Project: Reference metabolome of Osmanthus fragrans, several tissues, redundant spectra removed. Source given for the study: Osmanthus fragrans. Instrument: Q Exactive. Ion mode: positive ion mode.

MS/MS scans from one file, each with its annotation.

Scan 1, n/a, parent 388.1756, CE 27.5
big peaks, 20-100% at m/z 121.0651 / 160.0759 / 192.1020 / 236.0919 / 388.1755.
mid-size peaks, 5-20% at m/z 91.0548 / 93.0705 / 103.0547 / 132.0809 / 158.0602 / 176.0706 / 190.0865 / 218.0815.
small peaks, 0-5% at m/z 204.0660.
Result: Composition C21H26NO6+; not identified further.
Peak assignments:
  91.0548 C7H7+
  93.0705 C7H9+
  103.0547 C8H7+
  121.0651 C8H9O+
  132.0809 C9H10N+
  158.0602 C10H8NO+
  160.0759 C10H10NO+
  176.0706 C10H10NO2+
  190.0865 C11H12NO2+
  192.1020 C11H14NO2+
  204.0660 C11H10NO3+
  218.0815 C12H12NO3+
  236.0919 C12H14NO4+
  388.1755 C21H26NO6+ precursor

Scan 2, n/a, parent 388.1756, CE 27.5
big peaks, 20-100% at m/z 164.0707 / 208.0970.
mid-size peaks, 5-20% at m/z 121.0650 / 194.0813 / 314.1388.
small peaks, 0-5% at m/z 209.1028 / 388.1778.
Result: Composition C21H26NO6+; not identified further.
Peak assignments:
  121.0650 C8H9O+
  164.0707 C9H10NO2+
  194.0813 C10H12NO3+
  208.0970 C11H14NO3+
  314.1388 C18H20NO4+
  388.1778 C21H26NO6+ precursor

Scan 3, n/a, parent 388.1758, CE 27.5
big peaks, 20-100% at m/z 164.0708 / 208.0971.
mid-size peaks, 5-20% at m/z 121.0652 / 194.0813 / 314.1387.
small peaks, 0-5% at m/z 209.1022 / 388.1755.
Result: Composition C21H26NO6+; not identified further.
Peak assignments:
  121.0652 C8H9O+
  164.0708 C9H10NO2+
  194.0813 C10H12NO3+
  208.0971 C11H14NO3+
  314.1387 C18H20NO4+
  388.1755 C21H26NO6+ precursor

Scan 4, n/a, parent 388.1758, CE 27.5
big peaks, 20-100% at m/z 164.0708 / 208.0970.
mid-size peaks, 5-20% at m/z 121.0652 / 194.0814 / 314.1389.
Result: Composition C21H26NO6+; not identified further.
Peak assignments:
  121.0652 C8H9O+
  164.0708 C9H10NO2+
  194.0814 C10H12NO3+
  208.0970 C11H14NO3+
  314.1389 C18H20NO4+

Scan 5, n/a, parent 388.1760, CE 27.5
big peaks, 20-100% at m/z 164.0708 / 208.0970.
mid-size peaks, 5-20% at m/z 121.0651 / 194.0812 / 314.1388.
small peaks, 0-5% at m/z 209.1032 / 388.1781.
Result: Composition C21H26NO6+; not identified further.
Peak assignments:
  121.0651 C8H9O+
  164.0708 C9H10NO2+
  194.0812 C10H12NO3+
  208.0970 C11H14NO3+
  314.1388 C18H20NO4+
  388.1781 C21H26NO6+ precursor
